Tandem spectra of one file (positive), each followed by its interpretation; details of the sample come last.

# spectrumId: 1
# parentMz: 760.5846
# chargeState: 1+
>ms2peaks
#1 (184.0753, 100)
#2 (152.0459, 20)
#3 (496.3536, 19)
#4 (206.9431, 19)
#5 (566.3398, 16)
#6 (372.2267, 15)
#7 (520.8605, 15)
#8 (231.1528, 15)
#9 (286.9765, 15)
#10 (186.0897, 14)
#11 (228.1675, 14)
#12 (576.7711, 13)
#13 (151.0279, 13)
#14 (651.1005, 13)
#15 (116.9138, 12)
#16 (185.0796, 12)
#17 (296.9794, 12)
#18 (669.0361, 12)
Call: Fragments are those of a phosphatidylcholine. Mass fits PC 34:1, C42H82NO8P, as [M+H]+. Sum composition; the individual chains are not resolved. RT = 6.7 min.
Peak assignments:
- 152.0459 C4H11NO3P+
- 184.0753 C12H10NO+
- 186.0897 C5H17NO4P+

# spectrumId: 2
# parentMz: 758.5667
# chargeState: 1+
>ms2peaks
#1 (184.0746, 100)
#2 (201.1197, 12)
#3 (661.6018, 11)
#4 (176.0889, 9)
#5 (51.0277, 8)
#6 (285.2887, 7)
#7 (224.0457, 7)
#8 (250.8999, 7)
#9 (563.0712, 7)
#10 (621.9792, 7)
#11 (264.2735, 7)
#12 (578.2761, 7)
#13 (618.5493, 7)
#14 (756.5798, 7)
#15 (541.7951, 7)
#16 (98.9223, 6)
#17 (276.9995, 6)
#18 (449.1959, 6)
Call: Level 3: PC 34:2 | C42H80NO8P | [M+H]+. RT = 7.1 min.
Peak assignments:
- 224.0457 C10H11NO3P+
- 618.5493 C39H72NO4+

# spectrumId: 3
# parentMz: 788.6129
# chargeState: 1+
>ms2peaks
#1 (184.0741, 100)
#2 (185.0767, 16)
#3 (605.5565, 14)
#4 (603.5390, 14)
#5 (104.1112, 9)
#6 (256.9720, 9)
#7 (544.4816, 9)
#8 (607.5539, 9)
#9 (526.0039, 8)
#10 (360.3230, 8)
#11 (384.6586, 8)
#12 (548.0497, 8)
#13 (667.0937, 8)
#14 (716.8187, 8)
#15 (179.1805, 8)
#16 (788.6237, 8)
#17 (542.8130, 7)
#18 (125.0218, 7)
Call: Fragments are those of a phosphatidylcholine. Mass fits PC 36:1, C44H86NO8P, as [M+H]+. Sum composition; the individual chains are not resolved. RT = 7.4 min.
Peak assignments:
- 179.1805 C13H23+
- 184.0741 C5H15NO4P+
- 544.4816 C32H67NO3P+
- 788.6237 C44H87NO8P+ precursor

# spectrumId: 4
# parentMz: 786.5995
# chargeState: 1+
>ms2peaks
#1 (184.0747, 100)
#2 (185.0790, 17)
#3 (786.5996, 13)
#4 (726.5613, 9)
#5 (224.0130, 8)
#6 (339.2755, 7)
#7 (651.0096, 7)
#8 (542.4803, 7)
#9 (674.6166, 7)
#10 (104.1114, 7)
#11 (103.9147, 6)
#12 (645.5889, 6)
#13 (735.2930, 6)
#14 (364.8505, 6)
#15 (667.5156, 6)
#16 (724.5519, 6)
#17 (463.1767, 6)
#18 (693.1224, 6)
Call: Fragments are those of a phosphatidylcholine. Mass fits PC 36:2, C44H84NO8P, as [M+H]+. Only the total of carbons and double bonds is known. RT = 7.5 min.
Peak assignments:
- 542.4803 C32H64NO5+
- 786.5996 C44H85NO8P+ precursor

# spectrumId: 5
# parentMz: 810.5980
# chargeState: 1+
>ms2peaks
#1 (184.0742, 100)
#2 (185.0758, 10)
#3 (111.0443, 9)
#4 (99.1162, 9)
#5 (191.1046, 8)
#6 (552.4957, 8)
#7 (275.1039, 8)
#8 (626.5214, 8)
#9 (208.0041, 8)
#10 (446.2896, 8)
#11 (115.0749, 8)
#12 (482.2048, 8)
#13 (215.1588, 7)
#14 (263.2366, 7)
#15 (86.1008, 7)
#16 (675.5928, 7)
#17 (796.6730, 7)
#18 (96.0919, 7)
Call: [M+H]+ of PC 38:4, C46H84NO8P (rule-based lipid annotation). RT = 7.9 min.
Peak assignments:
- 99.1162 C7H15+
- 111.0443 C6H7O2+
- 115.0749 C6H11O2+
- 263.2366 C18H31O+
- 275.1039 C12H20O5P+
- 552.4957 C34H66NO4+
- 675.5928 C43H79O5+

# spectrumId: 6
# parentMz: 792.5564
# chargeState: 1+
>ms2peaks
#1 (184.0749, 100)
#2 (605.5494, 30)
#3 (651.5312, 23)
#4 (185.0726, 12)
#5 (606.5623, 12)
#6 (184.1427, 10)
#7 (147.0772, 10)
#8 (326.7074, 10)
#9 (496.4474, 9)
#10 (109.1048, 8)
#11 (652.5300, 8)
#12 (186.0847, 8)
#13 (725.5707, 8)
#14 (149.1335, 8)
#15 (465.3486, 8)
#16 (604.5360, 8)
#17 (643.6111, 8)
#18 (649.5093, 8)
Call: Tentative composition C45H79NO8P+. Class: Glycerophospholipids. Estimated probability 0.74. RT = 8.5 min.
Peak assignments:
- 149.1335 C11H17+
- 465.3486 C28H50O3P+
- 605.5494 C39H73O4+

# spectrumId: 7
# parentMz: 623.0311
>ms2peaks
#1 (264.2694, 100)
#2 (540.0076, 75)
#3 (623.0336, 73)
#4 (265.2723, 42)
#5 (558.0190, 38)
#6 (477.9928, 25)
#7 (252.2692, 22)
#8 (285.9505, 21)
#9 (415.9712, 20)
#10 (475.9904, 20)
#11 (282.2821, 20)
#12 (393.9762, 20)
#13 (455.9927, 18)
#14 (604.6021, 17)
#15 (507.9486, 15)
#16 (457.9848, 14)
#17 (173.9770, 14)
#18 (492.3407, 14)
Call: No confident match or formula. RT = 9.5 min

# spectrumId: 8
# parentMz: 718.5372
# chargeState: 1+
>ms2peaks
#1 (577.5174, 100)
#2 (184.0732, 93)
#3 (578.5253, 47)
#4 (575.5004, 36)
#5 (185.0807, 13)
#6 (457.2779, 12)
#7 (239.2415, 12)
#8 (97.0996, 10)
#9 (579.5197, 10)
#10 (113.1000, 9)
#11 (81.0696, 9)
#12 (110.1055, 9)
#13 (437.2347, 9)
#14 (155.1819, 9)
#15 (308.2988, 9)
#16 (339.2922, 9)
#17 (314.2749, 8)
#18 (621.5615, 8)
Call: Composition C39H77NO8P+; not identified further. Class: Glycerophospholipids. Estimated probability 0.99. RT = 10.3 min.
Peak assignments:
- 81.0696 C6H9+
- 184.0732 C5H15NO4P+
- 185.0807 C9H13O4+
- 575.5004 C37H67O4+
- 577.5174 C37H69O4+
- 578.5253 C33H73NO4P+

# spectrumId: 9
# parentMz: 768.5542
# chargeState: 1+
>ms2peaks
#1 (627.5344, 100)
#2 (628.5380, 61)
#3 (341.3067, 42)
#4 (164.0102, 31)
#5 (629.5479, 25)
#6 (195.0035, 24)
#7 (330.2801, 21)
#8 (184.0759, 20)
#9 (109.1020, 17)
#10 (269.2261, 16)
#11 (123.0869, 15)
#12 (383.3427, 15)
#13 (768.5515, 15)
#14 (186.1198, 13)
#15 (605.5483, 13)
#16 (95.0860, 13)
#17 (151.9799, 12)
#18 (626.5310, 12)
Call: Composition C43H79NO8P+; not identified further. Class: Glycerophospholipids. Estimated probability 0.99. RT = 10.4 min.
Peak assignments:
- 95.0860 C7H11+
- 109.1020 C8H13+
- 164.0102 C4H7NO4P+
- 184.0759 C12H10NO+
- 269.2261 C20H29+
- 330.2801 C22H36NO+
- 341.3067 C21H41O3+
- 605.5483 C39H73O4+
- 627.5344 C41H71O4+
- 628.5380 C37H75NO4P+
- 629.5479 C41H73O4+
- 768.5515 C43H79NO8P+ precursor

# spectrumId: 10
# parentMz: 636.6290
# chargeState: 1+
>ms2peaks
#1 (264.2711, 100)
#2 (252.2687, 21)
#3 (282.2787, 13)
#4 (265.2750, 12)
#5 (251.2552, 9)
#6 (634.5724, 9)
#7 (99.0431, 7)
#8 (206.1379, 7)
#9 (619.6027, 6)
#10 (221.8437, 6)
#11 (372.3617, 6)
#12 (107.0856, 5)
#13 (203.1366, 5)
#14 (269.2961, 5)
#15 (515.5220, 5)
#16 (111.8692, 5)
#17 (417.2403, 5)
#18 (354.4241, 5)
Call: ceramide; Cer 18:1;O2/23:0; C41H81NO3; [M+H]+. RT = 10.9 min.
Peak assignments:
- 99.0431 C5H7O2+
- 107.0856 C8H11+
- 252.2687 C17H34N+
- 282.2787 C18H36NO+
- 619.6027 C41H79O3+ (loss of NH3)

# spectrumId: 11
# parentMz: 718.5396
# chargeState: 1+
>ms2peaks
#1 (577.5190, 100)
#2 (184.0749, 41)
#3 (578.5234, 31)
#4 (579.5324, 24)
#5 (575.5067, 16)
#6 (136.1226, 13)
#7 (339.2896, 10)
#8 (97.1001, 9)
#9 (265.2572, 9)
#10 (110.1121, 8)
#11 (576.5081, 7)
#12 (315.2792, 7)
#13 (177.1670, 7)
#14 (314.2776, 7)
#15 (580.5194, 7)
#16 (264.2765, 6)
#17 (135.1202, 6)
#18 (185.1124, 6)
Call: Composition C39H77NO8P+; not identified further. Class: Glycerophospholipids. Estimated probability 1.00. RT = 13.2 min.
Peak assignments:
- 97.1001 C7H13+
- 339.2896 C21H39O3+
- 575.5067 C37H67O4+
- 577.5190 C37H69O4+
- 579.5324 C37H71O4+

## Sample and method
Mass spectrometer: maXis
Sample: run type: blank
Title: CF Strains ASM Media
Tags: Cystic Fibrosis, isolates, pathogen
